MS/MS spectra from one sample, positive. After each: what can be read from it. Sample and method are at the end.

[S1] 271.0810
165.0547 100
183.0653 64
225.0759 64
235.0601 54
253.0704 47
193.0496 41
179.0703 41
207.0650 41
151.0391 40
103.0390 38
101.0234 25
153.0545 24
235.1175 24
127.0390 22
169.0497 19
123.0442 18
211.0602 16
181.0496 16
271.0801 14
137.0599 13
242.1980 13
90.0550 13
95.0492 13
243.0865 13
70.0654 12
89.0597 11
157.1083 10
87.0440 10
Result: Formula only (level 4): C12H14O7, [M+H]+. It comes off at 48 s.
Peak formulas, by exact mass: 271.0801: C12H15O7+ precursor; 253.0704: C12H13O6+ (H2O lost); 243.0865: C11H15O6+ (CO lost); 235.0601: C12H11O5+ (2 H2O lost); 225.0759: C11H13O5+ (CH2O2 lost); 211.0602: C10H11O5+ (C2H4O2 lost); 207.0650: C11H11O4+ (CH2O2 + H2O lost); 193.0496: C10H9O4+ (C2H6O3 lost); 183.0653: C9H11O4+ (C3H4O3 lost); 181.0496: C9H9O4+ (C3H6O3 lost); 179.0703: C10H11O3+ (C2H4O4 lost); 169.0497: C8H9O4+; 165.0547: C9H9O3+; 153.0545: C8H9O3+; 151.0391: C8H7O3+; 137.0599: C8H9O2+; 127.0390: C6H7O3+; 123.0442: C7H7O2+; 103.0390: C4H7O3+; 101.0234: C4H5O3+; 95.0492: C6H7O+; 89.0597: C4H9O2+; 87.0440: C4H7O2+

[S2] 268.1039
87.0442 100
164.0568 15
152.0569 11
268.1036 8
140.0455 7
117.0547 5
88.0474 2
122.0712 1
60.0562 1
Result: Ion C10H14N5O4+, likely [M+H]+ of C10H13N5O4; structure open. Confidence 0.97. It comes off at 48 s.
Peak formulas, by exact mass: 268.1036: C10H14N5O4+ precursor; 164.0568: C6H6N5O+; 152.0569: C5H6N5O+; 140.0455: C5H6N3O2+; 117.0547: C5H9O3+; 87.0442: C4H7O2+
Candidates for C10H13N5O4 [M+H]+, with the chance of each: 2-[(2-amino-6-oxo-1H-purin-9-yl)methoxy]ethyl acetate, CC(=O)OCCOCn1cnc2c(=O)[nH]c(N)nc21 (38%); CC(=O)OCCOCNc1nc2nc[nH]c2c(=O)[nH]1 (5%); C=C(CO)OCOCn1cnc2c(=O)[nH]c(N)nc21 (in silico) (5%); N-[9-(2-hydroxyethoxymethyl)-6-oxo-5H-purin-2-yl]acetamide, CC(=O)NC1=NC(=O)C2N=CN(COCCO)C2=N1 (4%); 2-[(2-amino-6-oxo-1H-purin-7-yl)methoxy]ethyl acetate, CC(=O)OCCOCn1cnc2nc(N)[nH]c(=O)c21 (3%); something else (45%)

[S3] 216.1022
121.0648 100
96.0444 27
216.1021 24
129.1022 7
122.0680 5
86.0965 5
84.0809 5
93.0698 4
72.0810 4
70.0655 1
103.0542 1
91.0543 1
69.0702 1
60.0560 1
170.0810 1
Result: The ion is C13H14NO2+. Confidence 1.00. It comes off at 48 s.
Peak formulas, by exact mass: 216.1021: C13H14NO2+ precursor; 121.0648: C8H9O+ (C5H5NO lost); 96.0444: C5H6NO+; 93.0698: C7H9+; 84.0809: C5H10N+

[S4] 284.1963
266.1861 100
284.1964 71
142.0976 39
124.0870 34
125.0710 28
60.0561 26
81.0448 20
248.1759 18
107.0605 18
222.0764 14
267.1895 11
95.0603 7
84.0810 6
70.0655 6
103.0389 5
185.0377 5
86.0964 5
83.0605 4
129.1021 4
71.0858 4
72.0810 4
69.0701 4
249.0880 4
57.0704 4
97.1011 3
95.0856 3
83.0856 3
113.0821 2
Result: Ion C14H26N3O3+, likely [M+H]+ of C14H25N3O3; structure open. Confidence 0.95. It comes off at 48 s.
Peak formulas, by exact mass: 284.1964: C14H26N3O3+ precursor; 266.1861: C14H24N3O2+ (H2O lost); 248.1759: C14H22N3O+ (2 H2O lost); 142.0976: C6H12N3O+; 129.1021: C6H13N2O+; 125.0710: C6H9N2O+; 124.0870: C6H10N3+; 107.0605: C6H7N2+; 103.0389: C4H7O3+; 95.0603: C5H7N2+; 86.0964: C5H12N+; 84.0810: C5H10N+; 83.0605: C4H7N2+; 81.0448: C4H5N2+; 71.0858: C5H11+; 70.0655: C4H8N+
Candidates for C14H25N3O3 [M+H]+, with the chance of each: CCCCCC(O)CC(=O)NC(CO)Cc1cnc[nH]1 (in silico) (7%); CCC(O)CCCCC(=O)NC(CO)Cc1cnc[nH]1 (in silico) (3%); O=C(CCCCCCCO)NC(CO)Cc1cnc[nH]1 (in silico) (3%); something else (87%)

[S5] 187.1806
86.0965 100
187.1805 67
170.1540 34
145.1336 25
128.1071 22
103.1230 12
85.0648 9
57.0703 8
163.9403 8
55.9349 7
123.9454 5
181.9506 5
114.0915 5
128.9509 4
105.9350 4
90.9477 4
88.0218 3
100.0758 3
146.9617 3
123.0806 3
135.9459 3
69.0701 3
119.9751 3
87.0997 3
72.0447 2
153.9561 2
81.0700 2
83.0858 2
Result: Ion C10H23N2O+, likely [M+H]+ of C10H22N2O; structure open. Confidence 0.96. It comes off at 49 s.
Peak formulas, by exact mass: 187.1805: C10H23N2O+ precursor; 170.1540: C10H20NO+ (NH3 lost); 145.1336: C7H17N2O+ (C3H6 lost); 128.1071: C7H14NO+ (C3H9N lost); 114.0915: C6H12NO+ (C4H11N lost); 103.1230: C5H15N2+ (C5H8O lost); 86.0965: C5H12N+; 85.0648: C5H9O+; 57.0703: C4H9+

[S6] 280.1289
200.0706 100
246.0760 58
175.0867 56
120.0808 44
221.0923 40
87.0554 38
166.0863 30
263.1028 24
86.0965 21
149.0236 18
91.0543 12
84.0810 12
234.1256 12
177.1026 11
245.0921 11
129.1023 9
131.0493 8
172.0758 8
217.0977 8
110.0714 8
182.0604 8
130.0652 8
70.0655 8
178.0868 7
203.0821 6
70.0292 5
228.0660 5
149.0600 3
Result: Putatively asparaginyl-phenylalanine (C13H17N3O4, [M+H]+): NC(=O)CC(N)C(=O)NC(Cc1ccccc1)C(=O)O Regioisomers cannot be ruled out by MS2. It comes off at 50 s.
Peak formulas, by exact mass: 263.1028: C13H15N2O4+ (NH3 lost); 245.0921: C13H13N2O3+ (H2O + NH3 lost); 221.0923: C11H13N2O3+ (*C(N)C(=O)NC(Cc1ccccc1)C(=O)O); 217.0977: C12H13N2O2+ (CH5NO2 lost); 203.0821: C11H11N2O2+ (C2H7NO2 lost); 200.0706: C12H10NO2+ (CH8N2O2 lost); 182.0604: C12H8NO+ (CH10N2O3 lost); 177.1026: C10H13N2O+; 175.0867: C10H11N2O+; 172.0758: C11H10NO+; 166.0863: C9H12NO2+ (*NC(Cc1ccccc1)C(=O)O); 149.0600: C9H9O2+ (*C(Cc1ccccc1)C(=O)O); 149.0236: C8H5O3+; 131.0493: C9H7O+; 130.0652: C9H8N+; 120.0808: C8H10N+ phenylalanine immonium; 91.0543: C7H7+ benzyl/tropylium; 87.0554: C3H7N2O+; 86.0965: C5H12N+; 84.0810: C5H10N+; 70.0655: C4H8N+; 70.0292: C3H4NO+

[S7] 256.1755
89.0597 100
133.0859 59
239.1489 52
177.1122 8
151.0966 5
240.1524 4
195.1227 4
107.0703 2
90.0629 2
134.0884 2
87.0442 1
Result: pentaethylene glycol, OCCOCCOCCOCCOCCO; C10H22O6, [M+NH4]+. No standard was run. Likely class: Organooxygen compounds. Confidence 0.91. It comes off at 52 s.
Peak formulas, by exact mass: 239.1489: C10H23O6+ (NH3 lost); 177.1122: C8H17O4+ (*CCOCCOCCOCCO); 151.0966: C6H15O4+ (*OCCOCCOCCO); 133.0859: C6H13O3+ (*CCOCCOCCO); 89.0597: C4H9O2+ (*CCOCCO)
Candidates for C10H22O6 [M+NH4]+, with the chance of each: pentaethylene glycol, OCCOCCOCCOCCOCCO (91%); something else (9%)

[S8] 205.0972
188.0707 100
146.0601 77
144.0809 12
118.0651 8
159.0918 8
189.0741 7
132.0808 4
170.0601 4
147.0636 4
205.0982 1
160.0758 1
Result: Level 2: Tryptophan | C11H12N2O2 | [M+H]+ | NC(Cc1c[nH]c2ccccc12)C(=O)O Alternative with the same formula: O=C(O)CNCc1c[nH]c2ccccc12. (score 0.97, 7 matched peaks). It comes off at 55 s.
Peak formulas, by exact mass: 205.0982: C11H13N2O2+ precursor; 188.0707: C11H10NO2+ (NH3 lost); 170.0601: C11H8NO+ (H2O + NH3 lost); 160.0758: C10H10NO+ (CH3NO lost); 159.0918: C10H11N2+ (CH2O2 lost); 146.0601: C9H8NO+ (C2H5NO lost); 144.0809: C10H10N+ (CH3NO2 lost); 132.0808: C9H10N+ (C2H3NO2 lost); 118.0651: C8H8N+ (C3H5NO2 lost)

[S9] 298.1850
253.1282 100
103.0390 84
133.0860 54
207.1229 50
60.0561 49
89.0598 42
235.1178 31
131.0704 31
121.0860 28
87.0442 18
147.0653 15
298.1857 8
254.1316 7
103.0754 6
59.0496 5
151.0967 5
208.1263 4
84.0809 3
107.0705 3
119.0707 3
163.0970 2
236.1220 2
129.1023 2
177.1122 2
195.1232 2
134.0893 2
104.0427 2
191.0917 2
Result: Ion C12H28NO7+, likely [M+NH4]+ of C12H24O7; structure open. Likely class: Carboxylic acids and derivatives. Confidence 0.97. It comes off at 55 s.
Peak formulas, by exact mass: 298.1857: C12H28NO7+ precursor; 253.1282: C10H21O7+ (C2H7N lost); 235.1178: C10H19O6+ (C2H9NO lost); 207.1229: C9H19O5+ (C3H9NO2 lost); 151.0967: C6H15O4+; 147.0653: C6H11O4+; 133.0860: C6H13O3+; 131.0704: C6H11O3+; 121.0860: C5H13O3+; 103.0754: C5H11O2+; 103.0390: C4H7O3+; 89.0598: C4H9O2+; 87.0442: C4H7O2+; 59.0496: C3H7O+
Candidates for C12H24O7 [M+NH4]+, with the chance of each: CCOC(=O)COCCOCCOCCOCCO (48%); something else (52%)

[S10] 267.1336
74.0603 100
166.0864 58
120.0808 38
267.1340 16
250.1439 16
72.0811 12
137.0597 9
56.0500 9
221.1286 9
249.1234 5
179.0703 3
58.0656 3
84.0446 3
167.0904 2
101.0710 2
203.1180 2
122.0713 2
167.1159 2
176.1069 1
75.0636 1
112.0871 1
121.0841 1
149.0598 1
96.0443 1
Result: C13H18N2O4, seen as [M+H]+. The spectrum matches H-Thr-Phe-OH, CC(O)C(N)C(=O)NC(Cc1ccccc1)C(=O)O (MSI level 2). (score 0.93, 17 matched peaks). It comes off at 56 s.
Peak formulas, by exact mass: 267.1340: C13H19N2O4+ precursor; 249.1234: C13H17N2O3+ (H2O lost); 221.1286: C12H17N2O2+ (CH2O2 lost); 203.1180: C12H15N2O+ (CH2O2 + H2O lost); 176.1069: C11H14NO+ (C2H5NO3 lost); 166.0864: C9H12NO2+ (*NC(Cc1ccccc1)C(=O)O); 149.0598: C9H9O2+ (*C(Cc1ccccc1)C(=O)O); 137.0597: C8H9O2+; 120.0808: C8H10N+ phenylalanine immonium; 101.0710: C4H9N2O+; 84.0446: C4H6NO+; 74.0603: C3H8NO+; 72.0811: C4H10N+; 58.0656: C3H8N+; 56.0500: C3H6N+

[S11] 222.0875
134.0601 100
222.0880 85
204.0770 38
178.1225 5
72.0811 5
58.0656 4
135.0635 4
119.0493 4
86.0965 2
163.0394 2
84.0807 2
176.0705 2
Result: The ion is C10H12N3O3+. Confidence 0.99. It comes off at 56 s.
Peak formulas, by exact mass: 222.0880: C10H12N3O3+ precursor; 204.0770: C10H10N3O2+ (H2O lost); 134.0601: C8H8NO+ (C2H4N2O2 lost); 58.0656: C3H8N+

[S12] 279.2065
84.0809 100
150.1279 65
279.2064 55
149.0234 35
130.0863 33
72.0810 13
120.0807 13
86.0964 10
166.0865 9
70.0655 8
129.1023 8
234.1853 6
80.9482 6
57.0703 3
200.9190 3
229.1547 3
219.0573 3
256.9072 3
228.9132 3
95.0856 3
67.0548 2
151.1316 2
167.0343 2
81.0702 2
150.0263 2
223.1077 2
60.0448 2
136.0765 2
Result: The ion is C16H27N2O2+. Confidence 0.99. It comes off at 60 s.
Peak formulas, by exact mass: 279.2064: C16H27N2O2+ precursor; 234.1853: C15H24NO+ (CH3NO lost); 166.0865: C9H12NO2+; 150.1279: C10H16N+; 130.0863: C6H12NO2+; 129.1023: C6H13N2O+; 120.0807: C8H10N+; 86.0964: C5H12N+; 84.0809: C5H10N+; 72.0810: C4H10N+; 70.0655: C4H8N+

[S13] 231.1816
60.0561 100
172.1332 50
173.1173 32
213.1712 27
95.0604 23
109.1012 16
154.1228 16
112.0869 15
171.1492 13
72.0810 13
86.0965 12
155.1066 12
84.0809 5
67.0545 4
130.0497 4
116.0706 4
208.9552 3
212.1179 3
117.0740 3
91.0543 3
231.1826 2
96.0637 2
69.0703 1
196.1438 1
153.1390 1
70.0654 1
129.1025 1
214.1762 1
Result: Ion C10H23N4O2+, likely [M+H]+ of C10H22N4O2; structure open. Confidence 0.92. It comes off at 61 s.
Peak formulas, by exact mass: 231.1826: C10H23N4O2+ precursor; 213.1712: C10H21N4O+ (H2O lost); 172.1332: C9H18NO2+ (CH5N3 lost); 171.1492: C9H19N2O+ (CH4N2O lost); 154.1228: C9H16NO+ (CH7N3O lost); 112.0869: C5H10N3+; 109.1012: C8H13+; 95.0604: C5H7N2+; 86.0965: C5H12N+; 84.0809: C5H10N+; 72.0810: C4H10N+; 67.0545: C5H7+

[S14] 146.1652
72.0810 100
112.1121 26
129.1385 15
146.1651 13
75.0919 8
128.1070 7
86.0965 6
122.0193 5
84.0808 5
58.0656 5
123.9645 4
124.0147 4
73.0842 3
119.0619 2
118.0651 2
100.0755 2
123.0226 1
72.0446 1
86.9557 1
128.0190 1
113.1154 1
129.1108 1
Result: [M+H]+, C7H19N3, NCCCCNCCCN, spermidine [level 2]. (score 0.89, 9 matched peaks). It comes off at 61 s.
Peak formulas, by exact mass: 146.1651: C7H20N3+ precursor; 129.1385: C7H17N2+ (NH3 lost); 75.0919: C3H11N2+ (C4H9N lost); 72.0810: C4H10N+ (*CCCCN); 58.0656: C3H8N+ (C4H12N2 lost)

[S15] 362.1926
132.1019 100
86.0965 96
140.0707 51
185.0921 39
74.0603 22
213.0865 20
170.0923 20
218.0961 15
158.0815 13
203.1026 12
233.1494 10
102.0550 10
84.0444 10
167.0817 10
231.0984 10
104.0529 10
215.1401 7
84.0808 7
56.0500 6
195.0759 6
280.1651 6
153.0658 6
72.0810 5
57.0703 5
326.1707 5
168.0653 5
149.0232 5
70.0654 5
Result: Ion C15H28N3O7+, likely [M+H]+ of C15H27N3O7; structure open. Confidence 0.97. It comes off at 63 s.
Peak formulas, by exact mass: 326.1707: C15H24N3O5+ (2 H2O lost); 280.1651: C14H22N3O3+ (CH6O4 lost); 233.1494: C10H21N2O4+; 231.0984: C9H15N2O5+; 213.0865: C9H13N2O4+; 203.1026: C8H15N2O4+; 195.0759: C9H11N2O3+; 185.0921: C8H13N2O3+; 170.0923: C7H12N3O2+; 168.0653: C8H10NO3+; 167.0817: C8H11N2O2+; 158.0815: C7H12NO3+; 153.0658: C7H9N2O2+; 149.0232: C8H5O3+; 140.0707: C7H10NO2+; 132.1019: C6H14NO2+; 102.0550: C4H8NO2+; 86.0965: C5H12N+; 84.0808: C5H10N+; 84.0444: C4H6NO+; 74.0603: C3H8NO+; 72.0810: C4H10N+; 70.0654: C4H8N+; 57.0703: C4H9+; 56.0500: C3H6N+
Candidates for C15H27N3O7 [M+H]+, with the chance of each: Glu-Thr-Leu, CC(C)CC(NC(=O)C(NC(=O)C(N)CCC(=O)O)C(C)O)C(=O)O (7%); Glu-Thr-Ile, CCC(C)C(NC(=O)C(NC(=O)C(N)CCC(=O)O)C(C)O)C(=O)O (4%); something else (89%)

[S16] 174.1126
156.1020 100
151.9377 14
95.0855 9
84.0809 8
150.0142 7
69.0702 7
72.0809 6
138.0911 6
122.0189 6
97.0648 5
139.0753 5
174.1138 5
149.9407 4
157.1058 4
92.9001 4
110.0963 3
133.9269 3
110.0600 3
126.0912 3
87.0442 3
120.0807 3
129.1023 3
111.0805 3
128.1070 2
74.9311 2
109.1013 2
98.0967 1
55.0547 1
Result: Ion C8H16NO3+, likely [M+H]+ of C8H15NO3; structure open. Confidence 0.92. It comes off at 64 s.
Peak formulas, by exact mass: 174.1138: C8H16NO3+ precursor; 156.1020: C8H14NO2+ (H2O lost); 139.0753: C8H11O2+ (H2O + NH3 lost); 138.0911: C8H12NO+ (2 H2O lost); 97.0648: C6H9O+ (C2H7NO2 lost); 95.0855: C7H11+ (CH5NO3 lost); 84.0809: C5H10N+ (C3H6O3 lost); 72.0809: C4H10N+; 69.0702: C5H9+

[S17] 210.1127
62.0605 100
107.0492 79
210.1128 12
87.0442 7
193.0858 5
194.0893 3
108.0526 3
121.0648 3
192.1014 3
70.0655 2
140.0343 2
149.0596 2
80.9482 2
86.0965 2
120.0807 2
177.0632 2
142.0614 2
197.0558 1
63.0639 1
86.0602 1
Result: Ion C11H16NO3+, likely [M+H]+ of C11H15NO3; structure open. Confidence 1.00. It comes off at 65 s.
Peak formulas, by exact mass: 210.1128: C11H16NO3+ precursor; 193.0858: C11H13O3+ (NH3 lost); 107.0492: C7H7O+; 87.0442: C4H7O2+; 62.0605: C2H8NO+
Candidates for C11H15NO3 [M+H]+, with the chance of each: N-(2-hydroxyethyl)-3-(4-hydroxyphenyl)propanamide, O=C(CCc1ccc(O)cc1)NCCO (28%); NCCOC(=O)CCc1ccc(O)cc1 (in silico) (11%); something else (61%)

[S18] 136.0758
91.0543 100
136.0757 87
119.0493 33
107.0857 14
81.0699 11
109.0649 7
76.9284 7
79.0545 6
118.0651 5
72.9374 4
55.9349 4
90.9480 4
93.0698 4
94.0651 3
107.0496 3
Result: The ion is C8H10NO+. Confidence 1.00. It comes off at 67 s.
Peak formulas, by exact mass: 136.0757: C8H10NO+ precursor; 119.0493: C8H7O+ (NH3 lost); 118.0651: C8H8N+ (H2O lost); 109.0649: C7H9O+ (HCN lost); 91.0543: C7H7+ (CH3NO lost); 81.0699: C6H9+ (C2HNO lost); 79.0545: C6H7+ (C2H3NO lost)

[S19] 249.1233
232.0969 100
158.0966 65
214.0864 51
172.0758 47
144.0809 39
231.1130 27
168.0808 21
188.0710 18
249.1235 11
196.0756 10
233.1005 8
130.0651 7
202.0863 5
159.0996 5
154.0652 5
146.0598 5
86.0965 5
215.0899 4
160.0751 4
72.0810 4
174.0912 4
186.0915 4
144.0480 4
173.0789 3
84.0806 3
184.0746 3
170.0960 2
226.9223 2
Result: Ion C13H17N2O3+, likely [M+H]+ of C13H16N2O3; structure open. Confidence 0.80. It comes off at 67 s.
Peak formulas, by exact mass: 249.1235: C13H17N2O3+ precursor; 232.0969: C13H14NO3+ (NH3 lost); 231.1130: C13H15N2O2+ (H2O lost); 214.0864: C13H12NO2+ (H2O + NH3 lost); 202.0863: C12H12NO2+ (CH5NO lost); 196.0756: C13H10NO+ (2 H2O + NH3 lost); 188.0710: C11H10NO2+ (C2H7NO lost); 172.0758: C11H10NO+ (C2H7NO2 lost); 168.0808: C12H10N+ (CH7NO3 lost); 158.0966: C11H12N+ (C2H5NO3 lost); 154.0652: C11H8N+ (C2H9NO3 lost); 146.0598: C9H8NO+; 144.0809: C10H10N+; 130.0651: C9H8N+; 86.0965: C5H12N+
Candidates for C13H16N2O3 [M+H]+, with the chance of each: 2-amino-3-[2-(2-hydroxyethyl)-1H-indol-3-yl]propanoic acid, NC(Cc1c(CCO)[nH]c2ccccc12)C(=O)O (19%); NC(CC12OCCC1Nc1ccccc12)C(=O)O (3%); NC(CC12CCOC1Nc1ccccc12)C(=O)O (3%); something else (75%)

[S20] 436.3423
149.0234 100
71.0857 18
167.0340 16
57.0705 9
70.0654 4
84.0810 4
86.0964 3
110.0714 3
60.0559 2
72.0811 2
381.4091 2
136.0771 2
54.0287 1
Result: Ion C26H46NO4+, likely [M+NH4]+ of C26H42O4; structure open. Confidence 0.99. It comes off at 69 s.
Peak formulas, by exact mass: 167.0340: C8H7O4+; 149.0234: C8H5O3+; 71.0857: C5H11+; 57.0705: C4H9+

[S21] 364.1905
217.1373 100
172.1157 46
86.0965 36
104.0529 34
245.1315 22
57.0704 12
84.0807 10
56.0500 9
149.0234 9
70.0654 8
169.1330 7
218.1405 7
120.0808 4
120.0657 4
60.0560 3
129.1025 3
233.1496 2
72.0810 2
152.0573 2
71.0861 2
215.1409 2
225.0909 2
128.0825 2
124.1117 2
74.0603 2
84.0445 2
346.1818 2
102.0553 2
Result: Ion C15H30N3O5S+, likely [M+H]+ of C15H29N3O5S; structure open. Confidence 0.99. It comes off at 69 s.
Peak formulas, by exact mass: 245.1315: C11H21N2O2S+; 217.1373: C10H21N2OS+; 172.1157: C9H18NS+; 169.1330: C9H17N2O+; 149.0234: C8H5O3+; 104.0529: C4H10NS+; 86.0965: C5H12N+; 84.0807: C5H10N+; 70.0654: C4H8N+; 57.0704: C4H9+; 56.0500: C3H6N+

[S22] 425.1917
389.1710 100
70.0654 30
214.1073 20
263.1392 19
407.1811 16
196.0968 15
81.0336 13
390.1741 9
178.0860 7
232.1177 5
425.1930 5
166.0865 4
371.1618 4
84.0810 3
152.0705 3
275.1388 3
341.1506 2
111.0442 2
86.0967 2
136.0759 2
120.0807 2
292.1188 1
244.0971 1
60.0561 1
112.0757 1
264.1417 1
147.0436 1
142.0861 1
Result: Ion C20H29N2O8+, likely [M+H]+ of C20H28N2O8; structure open. Confidence 1.00. It comes off at 70 s.
Peak formulas, by exact mass: 425.1930: C20H29N2O8+ precursor; 407.1811: C20H27N2O7+ (H2O lost); 389.1710: C20H25N2O6+ (2 H2O lost); 263.1392: C14H19N2O3+; 232.1177: C10H18NO5+; 214.1073: C10H16NO4+; 196.0968: C10H14NO3+; 178.0860: C10H12NO2+; 166.0865: C9H12NO2+; 81.0336: C5H5O+; 70.0654: C4H8N+
Candidates for C20H28N2O8 [M+H]+, with the chance of each: O=C(O)C(Cc1ccccc1)NC(=O)C1CCCN1CC(=O)C(O)C(O)C(O)CO (in silico) (10%); O=C(O)C(Cc1ccccc1)NC(=O)C1CCCN1CC1(O)OC(CO)C(O)C1O (in silico) (9%); something else (81%)

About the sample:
Organism or sample type: Homo sapiens
Mass spectrometer: Q Exactive
Run details: treatment: stored in buffer; method: C18 RP UHPLC positive, Q Exactive; material: stool
Project: Neurogerm Core buffer-stored samples.
